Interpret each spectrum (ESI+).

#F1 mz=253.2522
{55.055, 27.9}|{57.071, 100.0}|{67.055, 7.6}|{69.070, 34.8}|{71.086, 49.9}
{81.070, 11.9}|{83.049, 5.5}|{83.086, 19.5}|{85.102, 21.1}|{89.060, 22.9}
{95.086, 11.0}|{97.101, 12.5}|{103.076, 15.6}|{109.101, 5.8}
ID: Composition C17H33O+; not identified further. Confidence 1.00. tR 0.5 min.
Assigned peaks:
  55.055 C4H7+
  57.071 C4H9+
  67.055 C5H7+
  69.070 C5H9+
  71.086 C5H11+
  81.070 C6H9+
  83.049 C5H7O+
  83.086 C6H11+
  85.102 C6H13+
  95.086 C7H11+
  97.101 C7H13+
  109.101 C8H13+

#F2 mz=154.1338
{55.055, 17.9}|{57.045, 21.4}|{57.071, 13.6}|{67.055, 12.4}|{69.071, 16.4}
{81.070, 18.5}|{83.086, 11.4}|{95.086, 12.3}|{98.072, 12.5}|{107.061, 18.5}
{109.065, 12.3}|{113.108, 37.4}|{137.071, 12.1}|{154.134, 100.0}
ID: Composition C8H16N3+; not identified further. Confidence 0.90. tR 0.5 min.
Assigned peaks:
  55.055 C4H7+
  57.045 C2H5N2+
  57.071 C4H9+
  67.055 C5H7+
  69.071 C5H9+
  81.070 C6H9+
  83.086 C6H11+
  95.086 C7H11+
  98.072 C4H8N3+
  113.108 C6H13N2+
  154.134 C8H16N3+ precursor

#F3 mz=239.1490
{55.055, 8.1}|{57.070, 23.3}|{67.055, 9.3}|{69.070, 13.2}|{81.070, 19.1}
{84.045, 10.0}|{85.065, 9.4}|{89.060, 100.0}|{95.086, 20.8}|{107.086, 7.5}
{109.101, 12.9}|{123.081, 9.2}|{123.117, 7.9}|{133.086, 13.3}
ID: Composition C10H23O6+; not identified further. Confidence 0.98. tR 1.1 min.
Ranked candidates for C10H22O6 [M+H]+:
  pentaethylene glycol, OCCOCCOCCOCCOCCO (0.30)
  not listed (0.70)
Assigned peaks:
  55.055 C4H7+
  57.070 C4H9+
  67.055 C5H7+
  69.070 C5H9+
  81.070 C6H9+
  85.065 C5H9O+
  89.060 C4H9O2+
  95.086 C7H11+
  107.086 C8H11+
  109.101 C8H13+
  123.081 C8H11O+
  123.117 C9H15+
  133.086 C6H13O3+

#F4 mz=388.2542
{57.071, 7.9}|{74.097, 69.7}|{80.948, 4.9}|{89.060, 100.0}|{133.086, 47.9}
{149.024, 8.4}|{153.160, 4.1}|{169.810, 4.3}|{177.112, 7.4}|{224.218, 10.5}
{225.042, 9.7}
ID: Composition C16H38NO9+; not identified further. Likely class: Organooxygen compounds. Confidence 0.91. tR 2.0 min.
Assigned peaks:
  57.071 C4H9+
  89.060 C4H9O2+
  133.086 C6H13O3+
  149.024 C8H5O3+
  177.112 C8H17O4+

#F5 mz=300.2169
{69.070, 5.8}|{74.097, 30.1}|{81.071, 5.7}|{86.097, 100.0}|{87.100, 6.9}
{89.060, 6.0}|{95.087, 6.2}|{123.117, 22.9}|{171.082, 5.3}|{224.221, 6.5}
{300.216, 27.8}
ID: Composition C16H30NO4+; not identified further. Confidence 0.97. tR 2.0 min.
Assigned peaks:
  69.070 C5H9+
  74.097 C4H12N+
  81.071 C6H9+
  86.097 C5H12N+
  95.087 C7H11+
  123.117 C9H15+
  300.216 C16H30NO4+ precursor

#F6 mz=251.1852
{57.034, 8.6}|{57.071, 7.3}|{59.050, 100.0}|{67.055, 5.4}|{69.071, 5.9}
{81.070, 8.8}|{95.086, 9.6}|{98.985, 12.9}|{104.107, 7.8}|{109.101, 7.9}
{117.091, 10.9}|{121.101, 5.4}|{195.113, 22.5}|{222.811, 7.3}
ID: Ion C12H27O5+, likely [M+H]+ of C12H26O5; structure open. Confidence 0.92. tR 2.3 min.
Ranked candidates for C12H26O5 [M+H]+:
  Tetrapropylene glycol, CC(O)COC(C)COC(C)COC(C)CO (0.38)
  3-[3-[3-(3-hydroxypropoxy)propoxy]propoxy]propan-1-ol, OCCCOCCCOCCCOCCCO (0.07)
  CC(O)COC(C)COCC(C)OCC(C)O (0.04)
  not listed (0.51)
Assigned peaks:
  57.034 C3H5O+
  57.071 C4H9+
  59.050 C3H7O+
  67.055 C5H7+
  69.071 C5H9+
  81.070 C6H9+
  95.086 C7H11+
  109.101 C8H13+
  117.091 C6H13O2+
  121.101 C9H13+

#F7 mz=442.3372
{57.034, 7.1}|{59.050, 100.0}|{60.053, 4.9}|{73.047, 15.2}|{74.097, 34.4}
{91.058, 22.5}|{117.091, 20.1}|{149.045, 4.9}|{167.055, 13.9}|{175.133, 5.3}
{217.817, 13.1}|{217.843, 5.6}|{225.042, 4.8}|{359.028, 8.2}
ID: Composition C21H48NO8+; not identified further. Likely class: Organooxygen compounds. Confidence 0.93. tR 4.8 min.
Assigned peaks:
  57.034 C3H5O+
  59.050 C3H7O+
  117.091 C6H13O2+
  149.045 C5H9O5+
  167.055 C5H11O6+
  175.133 C9H19O3+

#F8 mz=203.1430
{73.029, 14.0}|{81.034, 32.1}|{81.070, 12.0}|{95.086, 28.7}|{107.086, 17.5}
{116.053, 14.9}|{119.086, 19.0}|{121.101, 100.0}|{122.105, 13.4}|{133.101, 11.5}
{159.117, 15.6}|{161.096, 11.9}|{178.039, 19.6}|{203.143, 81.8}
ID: Composition C14H19O+; not identified further. Confidence 1.00. tR 5.3 min.
Assigned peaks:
  81.034 C5H5O+
  81.070 C6H9+
  95.086 C7H11+
  107.086 C8H11+
  119.086 C9H11+
  121.101 C9H13+
  133.101 C10H13+
  159.117 C12H15+
  161.096 C11H13O+
  203.143 C14H19O+ precursor

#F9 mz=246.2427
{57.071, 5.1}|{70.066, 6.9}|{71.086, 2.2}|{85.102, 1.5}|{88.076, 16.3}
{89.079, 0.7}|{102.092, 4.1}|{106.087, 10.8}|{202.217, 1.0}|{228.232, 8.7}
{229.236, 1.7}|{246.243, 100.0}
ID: Composition C14H32NO2+; not identified further. Confidence 1.00. tR 5.4 min.
Assigned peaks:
  57.071 C4H9+
  71.086 C5H11+
  85.102 C6H13+
  202.217 C12H28NO+
  228.232 C14H30NO+
  246.243 C14H32NO2+ precursor

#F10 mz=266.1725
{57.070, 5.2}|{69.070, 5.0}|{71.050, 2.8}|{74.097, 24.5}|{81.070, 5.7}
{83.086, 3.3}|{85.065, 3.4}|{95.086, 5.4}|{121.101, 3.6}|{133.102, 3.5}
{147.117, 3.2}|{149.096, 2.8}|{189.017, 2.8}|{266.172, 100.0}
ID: Composition C13H25NNaO3+; not identified further. This ion alone may not settle the call. Confidence 0.98. tR 5.5 min.
Assigned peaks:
  57.070 C4H9+
  69.070 C5H9+
  71.050 C4H7O+
  74.097 C4H12N+
  81.070 C6H9+
  83.086 C6H11+
  85.065 C5H9O+
  95.086 C7H11+
  121.101 C9H13+
  133.102 C10H13+
  147.117 C11H15+
  149.096 C10H13O+
  266.172 C13H25NNaO3+ precursor

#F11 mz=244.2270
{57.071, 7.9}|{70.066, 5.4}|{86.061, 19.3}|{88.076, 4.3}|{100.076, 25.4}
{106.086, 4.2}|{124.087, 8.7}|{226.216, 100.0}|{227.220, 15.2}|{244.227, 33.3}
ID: Ion C14H30NO2+, likely [M+H]+ of C14H29NO2; structure open. Confidence 0.92. tR 5.7 min.
Assigned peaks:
  57.071 C4H9+
  70.066 C4H8N+
  86.061 C4H8NO+
  88.076 C4H10NO+
  100.076 C5H10NO+
  106.086 C4H12NO2+
  226.216 C14H28NO+
  244.227 C14H30NO2+ precursor

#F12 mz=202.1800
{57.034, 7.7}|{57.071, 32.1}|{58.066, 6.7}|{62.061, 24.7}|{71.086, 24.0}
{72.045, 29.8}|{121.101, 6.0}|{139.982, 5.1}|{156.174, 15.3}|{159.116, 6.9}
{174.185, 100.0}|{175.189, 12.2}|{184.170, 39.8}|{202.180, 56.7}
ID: Ion C11H24NO2+, likely [M+H]+ of C11H23NO2; structure open. Likely class: Carboxylic acids and derivatives. Confidence 0.97. tR 5.9 min.
Ranked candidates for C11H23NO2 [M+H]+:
  CCCCCCCCN(C=O)CCO (in silico) (0.19)
  not listed (0.81)
Assigned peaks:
  57.034 C3H5O+
  57.071 C4H9+
  58.066 C3H8N+
  62.061 C2H8NO+
  71.086 C5H11+
  72.045 C3H6NO+
  121.101 C9H13+
  156.174 C10H22N+
  174.185 C10H24NO+
  184.170 C11H22NO+
  202.180 C11H24NO2+ precursor

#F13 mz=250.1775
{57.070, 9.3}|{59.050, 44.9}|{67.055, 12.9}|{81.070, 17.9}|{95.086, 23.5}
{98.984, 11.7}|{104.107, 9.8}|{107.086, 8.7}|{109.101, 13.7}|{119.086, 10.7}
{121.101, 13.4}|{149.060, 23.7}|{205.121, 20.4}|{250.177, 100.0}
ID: Composition C13H25NNaO2+; not identified further. This ion alone may not settle the call. Confidence 0.98. tR 5.9 min.
Assigned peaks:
  57.070 C4H9+
  59.050 C3H7O+
  67.055 C5H7+
  81.070 C6H9+
  95.086 C7H11+
  104.107 C5H14NO+
  107.086 C8H11+
  109.101 C8H13+
  119.086 C9H11+
  121.101 C9H13+
  205.121 C11H18NaO2+
  250.177 C13H25NNaO2+ precursor

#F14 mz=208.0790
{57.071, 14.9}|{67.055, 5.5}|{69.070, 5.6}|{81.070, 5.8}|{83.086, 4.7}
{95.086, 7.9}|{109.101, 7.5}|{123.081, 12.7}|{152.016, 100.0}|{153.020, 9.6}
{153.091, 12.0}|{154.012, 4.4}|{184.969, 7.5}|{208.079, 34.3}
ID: Ion C11H14NOS+, likely [M+H]+ of C11H13NOS; structure open. Confidence 0.96. tR 6.0 min.
Assigned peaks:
  57.071 C4H9+
  67.055 C5H7+
  69.070 C5H9+
  81.070 C6H9+
  83.086 C6H11+
  95.086 C7H11+
  109.101 C8H13+
  123.081 C8H11O+
  152.016 C7H6NOS+
  208.079 C11H14NOS+ precursor

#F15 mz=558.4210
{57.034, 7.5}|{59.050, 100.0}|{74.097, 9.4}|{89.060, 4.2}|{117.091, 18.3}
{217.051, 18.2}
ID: [M+NH4]+ of C27H56O10: PPG (9), CC(O)COC(C)COC(C)COC(C)COC(C)COC(C)COC(C)COC(C)COC(C)CO. Likely class: Organooxygen compounds. Confidence 0.95. tR 6.1 min.
Ranked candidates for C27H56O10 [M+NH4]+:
  PPG (9), CC(O)COC(C)COC(C)COC(C)COC(C)COC(C)COC(C)COC(C)COC(C)CO (0.95)
  not listed (0.05)
Assigned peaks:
  57.034 C3H5O+
  59.050 C3H7O+
  89.060 C4H9O2+
  117.091 C6H13O2+

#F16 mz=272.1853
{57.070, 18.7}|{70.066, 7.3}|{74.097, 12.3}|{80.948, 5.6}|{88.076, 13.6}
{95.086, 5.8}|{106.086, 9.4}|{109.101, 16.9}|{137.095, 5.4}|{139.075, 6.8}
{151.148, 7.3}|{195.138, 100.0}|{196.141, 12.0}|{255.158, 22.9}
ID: Ion C14H26NO4+, likely [M+NH4]+ of C14H22O4; structure open. Confidence 0.94. tR 6.2 min.
Ranked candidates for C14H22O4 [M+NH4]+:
  CCC1(C(C)C)OC(=O)C(=C(C)OC(C)=O)C1C (0.16)
  CC(C)(C)CC(C)(C)C1=CC(=O)OC1CC(=O)O (0.06)
  CCC1(CC)OC(=O)C(=C(C)OC(C)=O)C1(C)C (0.05)
  not listed (0.73)
Assigned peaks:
  57.070 C4H9+
  95.086 C7H11+
  109.101 C8H13+
  139.075 C8H11O2+
  151.148 C11H19+
  195.138 C12H19O2+

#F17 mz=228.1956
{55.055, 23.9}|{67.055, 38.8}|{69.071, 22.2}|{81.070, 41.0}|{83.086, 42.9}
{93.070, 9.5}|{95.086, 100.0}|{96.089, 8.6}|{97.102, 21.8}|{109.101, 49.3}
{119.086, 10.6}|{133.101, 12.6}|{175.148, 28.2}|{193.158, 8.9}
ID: Composition C13H26NO2+; not identified further. Likely class: Fatty Acyls. Confidence 1.00. tR 6.2 min.
Assigned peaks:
  55.055 C4H7+
  67.055 C5H7+
  69.071 C5H9+
  81.070 C6H9+
  83.086 C6H11+
  93.070 C7H9+
  95.086 C7H11+
  97.102 C7H13+
  109.101 C8H13+
  119.086 C9H11+
  133.101 C10H13+
  175.148 C13H19+
  193.158 C13H21O+

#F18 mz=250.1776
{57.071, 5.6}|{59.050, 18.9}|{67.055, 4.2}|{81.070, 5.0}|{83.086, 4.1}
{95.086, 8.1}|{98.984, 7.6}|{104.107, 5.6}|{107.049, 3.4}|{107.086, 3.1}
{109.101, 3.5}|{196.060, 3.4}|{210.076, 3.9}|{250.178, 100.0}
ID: Composition C13H25NNaO2+; not identified further. This ion alone may not settle the call. Confidence 0.94. tR 6.2 min.
Assigned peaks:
  57.071 C4H9+
  59.050 C3H7O+
  67.055 C5H7+
  81.070 C6H9+
  83.086 C6H11+
  95.086 C7H11+
  104.107 C5H14NO+
  107.049 C7H7O+
  107.086 C8H11+
  109.101 C8H13+
  250.178 C13H25NNaO2+ precursor

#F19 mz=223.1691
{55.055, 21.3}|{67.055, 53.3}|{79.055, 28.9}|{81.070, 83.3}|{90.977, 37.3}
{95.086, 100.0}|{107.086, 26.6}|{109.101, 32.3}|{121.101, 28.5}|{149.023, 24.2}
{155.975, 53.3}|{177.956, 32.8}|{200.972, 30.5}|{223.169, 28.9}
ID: Composition C14H23O2+; not identified further. Confidence 0.99. tR 6.4 min.
Ranked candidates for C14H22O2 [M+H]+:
  Rishitin, C=C(C)C1CCC2=C(C1)C(C)C(O)C(O)C2 (0.21)
  C=C(C)C(=O)OC1CC2CCC1(C)C2(C)C (0.04)
  not listed (0.75)
Assigned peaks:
  55.055 C4H7+
  67.055 C5H7+
  79.055 C6H7+
  81.070 C6H9+
  95.086 C7H11+
  107.086 C8H11+
  109.101 C8H13+
  121.101 C9H13+
  223.169 C14H23O2+ precursor

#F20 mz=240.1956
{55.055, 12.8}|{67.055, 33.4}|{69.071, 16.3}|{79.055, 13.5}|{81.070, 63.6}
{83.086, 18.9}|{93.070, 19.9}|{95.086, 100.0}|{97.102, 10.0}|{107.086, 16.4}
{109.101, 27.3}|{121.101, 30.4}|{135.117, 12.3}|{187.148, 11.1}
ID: Composition C14H26NO2+; not identified further. Confidence 0.99. tR 6.5 min.
Assigned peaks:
  55.055 C4H7+
  67.055 C5H7+
  69.071 C5H9+
  79.055 C6H7+
  81.070 C6H9+
  83.086 C6H11+
  93.070 C7H9+
  95.086 C7H11+
  97.102 C7H13+
  107.086 C8H11+
  109.101 C8H13+
  121.101 C9H13+
  135.117 C10H15+
  187.148 C14H19+

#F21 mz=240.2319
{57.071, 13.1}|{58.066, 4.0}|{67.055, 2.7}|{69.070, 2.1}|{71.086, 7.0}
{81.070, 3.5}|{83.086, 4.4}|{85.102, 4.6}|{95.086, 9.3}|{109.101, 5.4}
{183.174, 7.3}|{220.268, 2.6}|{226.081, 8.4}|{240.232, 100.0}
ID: Composition C15H30NO+; not identified further. Confidence 1.00. tR 6.6 min.
Ranked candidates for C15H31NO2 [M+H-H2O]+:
  Lauric isopropanolamide, CCCCCCCCCCCC(=O)NCC(C)O (0.15)
  N-(3-hydroxypropyl)dodecanamide, CCCCCCCCCCCC(=O)NCCCO (0.08)
  not listed (0.77)
Assigned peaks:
  57.071 C4H9+
  58.066 C3H8N+
  67.055 C5H7+
  69.070 C5H9+
  71.086 C5H11+
  81.070 C6H9+
  83.086 C6H11+
  85.102 C6H13+
  95.086 C7H11+
  109.101 C8H13+
  183.174 C12H23O+
  240.232 C15H30NO+ precursor

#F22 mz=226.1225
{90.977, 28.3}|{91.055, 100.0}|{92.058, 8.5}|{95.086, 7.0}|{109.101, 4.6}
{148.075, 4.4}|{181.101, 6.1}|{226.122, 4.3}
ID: Composition C15H16NO+; not identified further. Confidence 1.00. tR 6.8 min.
Assigned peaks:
  91.055 C7H7+
  95.086 C7H11+
  148.075 C9H10NO+
  226.122 C15H16NO+ precursor

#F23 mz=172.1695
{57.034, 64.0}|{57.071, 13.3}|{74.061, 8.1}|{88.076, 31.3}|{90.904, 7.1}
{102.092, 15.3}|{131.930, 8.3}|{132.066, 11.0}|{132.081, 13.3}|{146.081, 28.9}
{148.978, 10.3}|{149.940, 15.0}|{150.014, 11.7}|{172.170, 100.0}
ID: Ion C10H22NO+, likely [M+H]+ of C10H21NO; structure open. Confidence 0.92. tR 6.8 min.
Assigned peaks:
  57.034 C3H5O+
  57.071 C4H9+
  74.061 C3H8NO+
  88.076 C4H10NO+
  102.092 C5H12NO+
  172.170 C10H22NO+ precursor

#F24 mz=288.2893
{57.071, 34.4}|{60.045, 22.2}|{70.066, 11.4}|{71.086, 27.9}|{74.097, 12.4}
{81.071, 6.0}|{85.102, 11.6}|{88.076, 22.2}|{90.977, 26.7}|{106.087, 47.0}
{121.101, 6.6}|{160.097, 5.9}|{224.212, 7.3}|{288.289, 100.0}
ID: Composition C17H38NO2+; not identified further. Likely class: Fatty Acyls. Confidence 1.00. tR 7.0 min.
Assigned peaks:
  57.071 C4H9+
  71.086 C5H11+
  81.071 C6H9+
  85.102 C6H13+
  121.101 C9H13+
  288.289 C17H38NO2+ precursor

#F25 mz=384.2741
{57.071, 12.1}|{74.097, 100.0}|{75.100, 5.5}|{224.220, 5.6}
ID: Composition C21H38NO5+; not identified further. Confidence 0.99. tR 7.1 min.
Assigned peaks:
  57.071 C4H9+
  74.097 C4H12N+

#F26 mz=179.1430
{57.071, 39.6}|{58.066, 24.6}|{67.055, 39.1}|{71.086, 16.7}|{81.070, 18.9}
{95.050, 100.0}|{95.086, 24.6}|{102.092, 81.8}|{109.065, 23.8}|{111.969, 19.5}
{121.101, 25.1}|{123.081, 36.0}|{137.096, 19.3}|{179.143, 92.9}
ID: Composition C12H19O+; not identified further. Confidence 0.99. tR 7.1 min.
Assigned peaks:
  57.071 C4H9+
  67.055 C5H7+
  71.086 C5H11+
  81.070 C6H9+
  95.050 C6H7O+
  95.086 C7H11+
  109.065 C7H9O+
  121.101 C9H13+
  123.081 C8H11O+
  137.096 C9H13O+
  179.143 C12H19O+ precursor

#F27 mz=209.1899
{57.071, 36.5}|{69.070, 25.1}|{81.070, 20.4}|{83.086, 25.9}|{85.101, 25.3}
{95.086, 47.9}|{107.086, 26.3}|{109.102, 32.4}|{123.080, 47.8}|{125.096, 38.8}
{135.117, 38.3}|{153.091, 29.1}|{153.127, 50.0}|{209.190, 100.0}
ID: Precursor ion composition C14H25O+; no structure assigned. tR 7.2 min.
Assigned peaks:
  57.071 C4H9+
  69.070 C5H9+
  81.070 C6H9+
  83.086 C6H11+
  85.101 C6H13+
  95.086 C7H11+
  107.086 C8H11+
  109.102 C8H13+
  123.080 C8H11O+
  125.096 C8H13O+
  135.117 C10H15+
  153.127 C10H17O+
  209.190 C14H25O+ precursor

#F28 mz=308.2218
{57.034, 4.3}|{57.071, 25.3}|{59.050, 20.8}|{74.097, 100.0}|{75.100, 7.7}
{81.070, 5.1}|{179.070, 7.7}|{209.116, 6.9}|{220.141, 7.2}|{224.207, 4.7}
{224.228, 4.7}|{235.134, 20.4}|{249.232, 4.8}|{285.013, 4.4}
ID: Composition C18H30NO3+; not identified further. Confidence 0.99. tR 7.2 min.
Assigned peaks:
  57.034 C3H5O+
  57.071 C4H9+
  59.050 C3H7O+
  74.097 C4H12N+
  81.070 C6H9+
  235.134 C14H19O3+

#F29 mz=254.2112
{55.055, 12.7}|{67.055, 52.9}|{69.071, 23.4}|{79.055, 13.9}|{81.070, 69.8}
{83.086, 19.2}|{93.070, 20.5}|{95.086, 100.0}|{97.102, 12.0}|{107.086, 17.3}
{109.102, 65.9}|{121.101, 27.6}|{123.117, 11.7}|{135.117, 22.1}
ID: Composition C15H28NO2+; not identified further. Confidence 1.00. tR 7.3 min.
Assigned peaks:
  55.055 C4H7+
  67.055 C5H7+
  69.071 C5H9+
  79.055 C6H7+
  81.070 C6H9+
  83.086 C6H11+
  93.070 C7H9+
  95.086 C7H11+
  97.102 C7H13+
  107.086 C8H11+
  109.102 C8H13+
  121.101 C9H13+
  123.117 C9H15+
  135.117 C10H15+

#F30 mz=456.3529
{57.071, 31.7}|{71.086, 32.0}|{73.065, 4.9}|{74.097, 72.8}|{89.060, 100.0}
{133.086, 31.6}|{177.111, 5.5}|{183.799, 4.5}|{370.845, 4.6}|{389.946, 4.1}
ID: Composition C22H50NO8+; not identified further. Likely class: Organooxygen compounds. Confidence 0.97. tR 7.5 min.
Assigned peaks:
  57.071 C4H9+
  71.086 C5H11+
  73.065 C4H9O+
  89.060 C4H9O2+
  133.086 C6H13O3+

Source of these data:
Source given for the study: environmental samples
Acquired on: Q Exactive HF
Study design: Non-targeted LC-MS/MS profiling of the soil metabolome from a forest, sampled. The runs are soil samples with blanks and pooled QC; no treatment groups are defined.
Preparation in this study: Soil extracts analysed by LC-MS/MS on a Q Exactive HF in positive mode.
Sample: setting: forest; method: positive mode LC-MS/MS, Q Exactive HF; material: forest soil
Study: Tuebingen Forest Soil Meta-Metabolome
Repository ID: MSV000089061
